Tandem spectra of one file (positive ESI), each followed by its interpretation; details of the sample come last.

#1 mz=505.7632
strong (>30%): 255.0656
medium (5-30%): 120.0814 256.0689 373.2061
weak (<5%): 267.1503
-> Unknown. tR 3.4 min.

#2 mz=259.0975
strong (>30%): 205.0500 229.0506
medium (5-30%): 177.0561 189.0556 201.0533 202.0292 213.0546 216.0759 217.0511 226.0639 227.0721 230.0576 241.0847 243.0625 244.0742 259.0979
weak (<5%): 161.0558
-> Ion C15H15O4+, likely [M+H]+ of C15H14O4; structure open. tR 4.9 min.
Chance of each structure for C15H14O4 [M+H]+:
- Xanthoxyletin, COc1c2c(cc3oc(=O)ccc13)OC(C)(C)C=C2 0.24
- 5-Methoxyseselin, COc1cc2c(c3oc(=O)ccc13)C=CC(C)(C)O2 0.07
- none of these 0.69
Annotated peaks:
- 177.0561 = C10H9O3+ (C5H6O lost)
- 189.0556 = C11H9O3+ (C4H6O lost)
- 205.0500 = C11H9O4+ (C4H6 lost)
- 213.0546 = C13H9O3+ (C2H6O lost)
- 217.0511 = C12H9O4+ (C3H6 lost)
- 226.0639 = C14H10O3+•
- 227.0721 = C14H11O3+ (CH4O lost)
- 229.0506 = C13H9O4+ (C2H6 lost)
- 259.0979 = C15H15O4+ precursor

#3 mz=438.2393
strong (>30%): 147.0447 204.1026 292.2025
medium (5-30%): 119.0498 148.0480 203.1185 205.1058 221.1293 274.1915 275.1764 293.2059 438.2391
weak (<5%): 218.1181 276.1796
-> [M+H]+, C25H31N3O4, c1(O)ccc(C=CC(=O)NCCCNCCCCNC(=O)C=Cc2ccc(O)cc2)cc1, Dicoumaroyl Spermidine [level 2]. tR 3.3 min.
Annotated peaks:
- 119.0498 = C8H7O+ from *C=Cc1ccc(O)cc1
- 147.0447 = C9H7O2+ coumaroyl acylium
- 203.1185 = C12H15N2O+
- 204.1026 = C12H14NO2+ from *CCCNC(=O)C=Cc1ccc(O)cc1
- 221.1293 = C12H17N2O2+ from *NCCCNC(=O)C=Cc1ccc(O)cc1
- 274.1915 = C16H24N3O+
- 275.1764 = C16H23N2O2+
- 292.2025 = C16H26N3O2+
- 438.2391 = C25H32N3O4+ precursor

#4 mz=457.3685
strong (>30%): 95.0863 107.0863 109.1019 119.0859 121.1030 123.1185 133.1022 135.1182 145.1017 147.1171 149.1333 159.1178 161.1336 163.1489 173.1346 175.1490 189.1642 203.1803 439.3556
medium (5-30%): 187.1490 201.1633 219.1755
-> Ion C30H49O3+, likely [M+H]+ of C30H48O3; structure open. tR 5.7 min.
Annotated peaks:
- 95.0863 = C7H11+
- 107.0863 = C8H11+
- 109.1019 = C8H13+
- 119.0859 = C9H11+
- 133.1022 = C10H13+
- 135.1182 = C10H15+
- 145.1017 = C11H13+
- 147.1171 = C11H15+
- 149.1333 = C11H17+
- 159.1178 = C12H15+
- 161.1336 = C12H17+
- 163.1489 = C12H19+
- 175.1490 = C13H19+
- 187.1490 = C14H19+
- 189.1642 = C14H21+
- 203.1803 = C15H23+
- 219.1755 = C15H23O+

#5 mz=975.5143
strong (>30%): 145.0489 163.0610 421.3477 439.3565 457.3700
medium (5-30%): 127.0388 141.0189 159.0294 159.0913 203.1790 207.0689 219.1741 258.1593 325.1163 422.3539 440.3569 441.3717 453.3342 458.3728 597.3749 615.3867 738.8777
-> No confident match or formula. tR 4.1 min.

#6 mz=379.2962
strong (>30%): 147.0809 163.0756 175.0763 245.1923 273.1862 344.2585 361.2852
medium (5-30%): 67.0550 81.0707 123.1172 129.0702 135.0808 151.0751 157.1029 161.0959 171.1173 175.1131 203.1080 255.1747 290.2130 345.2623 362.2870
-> Best ion formula, uncertain: C22H39N2O3+. tR 4.8 min.
Annotated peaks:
- 67.0550 = C5H7+
- 81.0707 = C6H9+
- 123.1172 = C9H15+
- 129.0702 = C10H9+
- 135.0808 = C9H11O+
- 147.0809 = C10H11O+
- 151.0751 = C9H11O2+
- 161.0959 = C11H13O+
- 163.0756 = C10H11O2+
- 171.1173 = C13H15+
- 175.0763 = C11H11O2+
- 175.1131 = C12H15O+
- 203.1080 = C13H15O2+
- 245.1923 = C17H25O+
- 290.2130 = C18H28NO2+ (C4H11NO lost)
- 344.2585 = C22H34NO2+ (H2O + NH3 lost)
- 361.2852 = C22H37N2O2+ (H2O lost)

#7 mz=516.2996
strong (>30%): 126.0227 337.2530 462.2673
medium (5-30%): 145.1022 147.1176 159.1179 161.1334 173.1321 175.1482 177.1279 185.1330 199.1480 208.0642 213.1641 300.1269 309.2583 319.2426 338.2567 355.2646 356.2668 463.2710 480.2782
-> Ion C26H46NO7S+, likely [M+H]+ of C26H45NO7S; structure open. Class: Steroids and steroid derivatives. tR 4.1 min.
Chance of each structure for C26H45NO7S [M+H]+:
- taurohyocholic acid, CC(CCC(=O)NCCS(=O)(=O)O)C1CCC2C3C(O)C(O)C4CC(O)CCC4(C)C3CCC12C 0.30
- CC(CCC(=O)NCCS(=O)(=O)O)C1CCC2C3(O)CCC4CC(O)CCC4(C)C3CC(O)C12C 0.05
- CC(CCC(=O)NCCS(=O)(=O)O)C1CCC2C3CC(O)C4CC(O)CCC4(C)C3CC(O)C12C 0.03
- none of these 0.62
Annotated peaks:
- 126.0227 = C2H8NO3S+
- 145.1022 = C11H13+
- 147.1176 = C11H15+
- 159.1179 = C12H15+
- 161.1334 = C12H17+
- 175.1482 = C13H19+
- 177.1279 = C12H17O+
- 185.1330 = C14H17+
- 199.1480 = C15H19+
- 208.0642 = C7H14NO4S+
- 213.1641 = C16H21+
- 300.1269 = C14H22NO4S+
- 309.2583 = C23H33+
- 319.2426 = C24H31+
- 337.2530 = C24H33O+
- 355.2646 = C24H35O2+
- 462.2673 = C26H40NO4S+ (3 H2O lost)
- 480.2782 = C26H42NO5S+ (2 H2O lost)

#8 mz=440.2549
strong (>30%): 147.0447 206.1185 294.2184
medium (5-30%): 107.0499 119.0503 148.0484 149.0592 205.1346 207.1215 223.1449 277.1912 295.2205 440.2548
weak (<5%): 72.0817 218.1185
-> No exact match. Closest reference: Dicoumaroyl Spermidine, O=C(C=Cc1ccc(O)cc1)NCCCCNCCCNC(=O)C=Cc1ccc(O)cc1 ([M+H]+ 438.2387), shifted by +2.0157 (+H2). Formula C25H33N3O4, [M+H]+. Reads as two more hydrogens (a reduced form). The link is tentative. tR 3.2 min.
Annotated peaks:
- 72.0817 = C4H10N+
- 119.0503 = C8H7O+
- 147.0447 = C9H7O2+
- 205.1346 = C12H17N2O+
- 206.1185 = C12H16NO2+
- 223.1449 = C12H19N2O2+
- 277.1912 = C16H25N2O2+
- 294.2184 = C16H28N3O2+
- 440.2548 = C25H34N3O4+ precursor

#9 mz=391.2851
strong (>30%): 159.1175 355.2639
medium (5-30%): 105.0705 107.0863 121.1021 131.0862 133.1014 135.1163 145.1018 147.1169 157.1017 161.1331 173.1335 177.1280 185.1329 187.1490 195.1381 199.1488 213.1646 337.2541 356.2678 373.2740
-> [M+H-H2O]+ of C24H40O5: cholic acid, CC(CCC(=O)O)C1CCC2C3C(O)CC4CC(O)CCC4(C)C3CC(O)C12C, or an isomer much like it. tR 4.9 min.
Chance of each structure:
- 3alpha,12alpha-Dihydroxy-5beta-chol-8-en-24-oic Acid, CC(CCC(=O)O)C1CCC2C3=C(CC(O)C21C)C1(C)CCC(O)CC1CC3 as [M+H]+ 0.16
- cholic acid, CC(CCC(=O)O)C1CCC2C3C(O)CC4CC(O)CCC4(C)C3CC(O)C12C as [M+H-H2O]+ 0.10
- avicholic acid, CC(CCC(=O)O)C1C(O)CC2C3C(O)CC4CC(O)CCC4(C)C3CCC21C as [M+H-H2O]+ 0.03
- none of these 0.71
Annotated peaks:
- 105.0705 = C8H9+
- 107.0863 = C8H11+
- 121.1021 = C9H13+
- 131.0862 = C10H11+
- 133.1014 = C10H13+
- 145.1018 = C11H13+
- 147.1169 = C11H15+
- 157.1017 = C12H13+
- 159.1175 = C12H15+
- 161.1331 = C12H17+
- 173.1335 = C13H17+
- 177.1280 = C12H17O+
- 185.1329 = C14H17+
- 187.1490 = C14H19+
- 195.1381 = C12H19O2+
- 199.1488 = C15H19+
- 213.1646 = C16H21+
- 337.2541 = C24H33O+ (3 H2O lost)
- 355.2639 = C24H35O2+ (2 H2O lost)
- 373.2740 = C24H37O3+ (H2O lost)

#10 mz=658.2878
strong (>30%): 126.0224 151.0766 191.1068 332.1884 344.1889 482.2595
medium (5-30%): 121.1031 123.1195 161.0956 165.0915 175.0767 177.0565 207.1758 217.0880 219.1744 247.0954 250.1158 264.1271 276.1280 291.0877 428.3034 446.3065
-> Not annotated. tR 4.7 min.

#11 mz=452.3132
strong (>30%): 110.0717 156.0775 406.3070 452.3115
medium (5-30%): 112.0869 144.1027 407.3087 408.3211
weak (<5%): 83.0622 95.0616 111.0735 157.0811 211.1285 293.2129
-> Ion C24H42N3O5+, likely [M+H]+ of C24H41N3O5; structure open. tR 4.3 min.
Chance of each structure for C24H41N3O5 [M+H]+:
- O=C(O)CCCCCCCCCCCCCCCCC(=O)NC(Cc1cnc[nH]1)C(=O)O (in silico) 0.12
- O=C(CCCCCCCC1OC1CCCCCCCCO)NC(Cc1cnc[nH]1)C(=O)O (in silico) 0.04
- none of these 0.84
Annotated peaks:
- 95.0616 = C5H7N2+
- 110.0717 = C5H8N3+
- 112.0869 = C5H10N3+
- 144.1027 = C7H14NO2+
- 156.0775 = C6H10N3O2+
- 211.1285 = C7H19N2O5+
- 293.2129 = C18H29O3+
- 406.3070 = C23H40N3O3+ (CH2O2 lost)
- 452.3115 = C24H42N3O5+ precursor

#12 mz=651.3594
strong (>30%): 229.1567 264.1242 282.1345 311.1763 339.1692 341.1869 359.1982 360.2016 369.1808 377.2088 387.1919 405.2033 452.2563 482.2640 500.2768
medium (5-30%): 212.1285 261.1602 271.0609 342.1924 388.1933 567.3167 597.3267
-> Ion C32H51N4O10+, likely [M+H]+ of C32H50N4O10; structure open. tR 3.8 min.
Chance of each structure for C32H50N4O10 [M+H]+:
- CC(C)CC(NC(=O)C(Cc1ccccc1)NCC(=O)C(O)C(O)C(O)CO)C(=O)NC(CC(C)C)C(=O)N1CCCC1C(=O)O (in silico) 0.18
- none of these 0.82
Annotated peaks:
- 212.1285 = C11H18NO3+
- 229.1567 = C11H21N2O3+
- 261.1602 = C15H21N2O2+
- 264.1242 = C14H18NO4+
- 271.0609 = C15H11O5+
- 282.1345 = C14H20NO5+
- 311.1763 = C19H23N2O2+
- 341.1869 = C20H25N2O3+
- 359.1982 = C20H27N2O4+
- 369.1808 = C21H25N2O4+
- 377.2088 = C20H29N2O5+
- 387.1919 = C21H27N2O5+
- 405.2033 = C21H29N2O6+
- 452.2563 = C28H36O5+•
- 482.2640 = C24H38N2O8+•
- 500.2768 = C27H38N3O6+
- 567.3167 = C30H47O10+ (C2H4N4 lost)
- 597.3267 = C29H47N3O10+•

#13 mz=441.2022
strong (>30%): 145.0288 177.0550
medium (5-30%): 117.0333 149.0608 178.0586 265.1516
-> Formula C24H28N2O6, ion [M+H]+. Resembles Diferuloyl putrescine (COc1cc(C=CC(=O)NCCCCNC(=O)C=Cc2ccc(O)c(OC)c2)ccc1O) but not peak for peak; possibly an isomer. tR 4.0 min.
Annotated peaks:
- 117.0333 = C8H5O+
- 145.0288 = C9H5O2+
- 149.0608 = C9H9O2+
- 177.0550 = C10H9O3+

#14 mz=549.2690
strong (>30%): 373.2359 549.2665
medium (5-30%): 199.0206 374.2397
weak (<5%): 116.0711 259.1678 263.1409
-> Unknown. tR 3.6 min.

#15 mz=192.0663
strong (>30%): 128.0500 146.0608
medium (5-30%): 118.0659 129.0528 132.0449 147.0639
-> Level 2: (2-oxo-2,3-dihydro-1H-indol-3-yl)acetic acid | C10H9NO3 | [M+H]+ | O=C(O)CC1C(=O)Nc2ccccc21. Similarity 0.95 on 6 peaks. tR 2.6 min.
Annotated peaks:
- 118.0659 = C8H8N+ (C2H2O3 lost)
- 128.0500 = C9H6N+ (CH2O2 + H2O lost)
- 132.0449 = C8H6NO+ from *C1C(=O)Nc2ccccc21
- 146.0608 = C9H8NO+ (CH2O2 lost)

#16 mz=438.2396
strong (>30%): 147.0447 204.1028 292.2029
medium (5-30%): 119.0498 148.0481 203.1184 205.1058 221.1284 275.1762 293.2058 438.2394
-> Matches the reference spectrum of Dicoumaroyl Spermidine. Formula C25H31N3O4, ion [M+H]+, structure O=C(C=Cc1ccc(O)cc1)NCCCCNCCCNC(=O)C=Cc1ccc(O)cc1. tR 3.3 min.
Annotated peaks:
- 119.0498 = C8H7O+ from *C=Cc1ccc(O)cc1
- 147.0447 = C9H7O2+ coumaroyl acylium
- 203.1184 = C12H15N2O+
- 204.1028 = C12H14NO2+ from *CCCNC(=O)C=Cc1ccc(O)cc1
- 221.1284 = C12H17N2O2+ from *NCCCNC(=O)C=Cc1ccc(O)cc1
- 275.1762 = C16H23N2O2+
- 292.2029 = C16H26N3O2+
- 438.2394 = C25H32N3O4+ precursor

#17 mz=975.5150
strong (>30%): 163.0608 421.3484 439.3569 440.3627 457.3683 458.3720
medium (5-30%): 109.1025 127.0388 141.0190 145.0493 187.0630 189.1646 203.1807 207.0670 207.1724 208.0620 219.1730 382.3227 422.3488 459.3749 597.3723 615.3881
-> Ion C48H79O20+, likely [M+H]+ of C48H78O20; structure open. tR 4.2 min.
Annotated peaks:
- 109.1025 = C8H13+
- 127.0388 = C6H7O3+
- 141.0190 = C6H5O4+
- 145.0493 = C6H9O4+
- 163.0608 = C6H11O5+
- 189.1646 = C14H21+
- 203.1807 = C15H23+
- 207.0670 = C11H11O4+
- 421.3484 = C30H45O+
- 439.3569 = C30H47O2+
- 457.3683 = C30H49O3+

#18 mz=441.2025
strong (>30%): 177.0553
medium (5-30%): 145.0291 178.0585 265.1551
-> [M+H]+, C24H28N2O6, COc1cc(C=CC(=O)NCCCCNC(=O)C=Cc2ccc(O)c(OC)c2)ccc1O, Diferuloyl putrescine [level 2]. tR 4.1 min.
Annotated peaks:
- 145.0291 = C9H5O2+
- 177.0553 = C10H9O3+ feruloyl acylium
- 265.1551 = C14H21N2O3+ from *NCCCCNC(=O)C=Cc1ccc(O)c(OC)c1

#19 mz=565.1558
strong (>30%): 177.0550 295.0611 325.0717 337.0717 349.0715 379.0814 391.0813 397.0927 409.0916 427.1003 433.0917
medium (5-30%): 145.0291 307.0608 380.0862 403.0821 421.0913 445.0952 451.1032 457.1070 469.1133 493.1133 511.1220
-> Formula C26H28O14, ion [M+H]+. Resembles Isoschaftoside (O=c1cc(-c2ccc(O)cc2)oc2c(C3OC(CO)C(O)C(O)C3O)c(O)c(C3OCC(O)C(O)C3O)c(O)c12) but not peak for peak; possibly an isomer. Alternative with the same formula: Schaftoside (O=c1cc(-c2ccc(O)cc2)oc2c(C3OCC(O)C(O)C3O)c(O)c(C3OC(CO)C(O)C(O)C3O)c(O)c12). tR 3.0 min.
Annotated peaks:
- 295.0611 = C17H11O5+
- 307.0608 = C18H11O5+
- 325.0717 = C18H13O6+
- 337.0717 = C19H13O6+
- 397.0927 = C21H17O8+
- 403.0821 = C23H15O7+
- 421.0913 = C23H17O8+
- 433.0917 = C24H17O8+
- 445.0952 = C25H17O8+
- 451.1032 = C24H19O9+
- 493.1133 = C26H21O10+ (H8O4 lost)

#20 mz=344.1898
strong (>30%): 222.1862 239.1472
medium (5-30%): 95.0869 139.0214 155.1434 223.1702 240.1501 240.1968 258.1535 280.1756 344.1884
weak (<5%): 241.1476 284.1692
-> Best ion formula, uncertain: C17H30NO4S+. tR 5.0 min.
Annotated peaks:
- 139.0214 = C7H7OS+
- 155.1434 = C10H19O+
- 222.1862 = C14H24NO+
- 223.1702 = C14H23O2+
- 239.1472 = C14H23OS+
- 240.1968 = C14H26NO2+
- 258.1535 = C13H24NO2S+ (C4H6O2 lost)
- 280.1756 = C16H26NOS+ (CH2O2 + H2O lost)
- 284.1692 = C15H26NO2S+ (C2H4O2 lost)
- 344.1884 = C17H30NO4S+ precursor

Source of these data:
Sample origin: Mus musculus
Acquired on: maXis
Sample: treatment: Salmonella infection; time: day 15; method: C18 reverse phase, positive ESI, Bruker maXis Impact; sex: female; health: unhealthy (Salmonella infected); material: feces; extract: 50% methanol
Study: SEED - Mouse Fecal Samples
Keywords: mouse, fecal, CMI, SEED
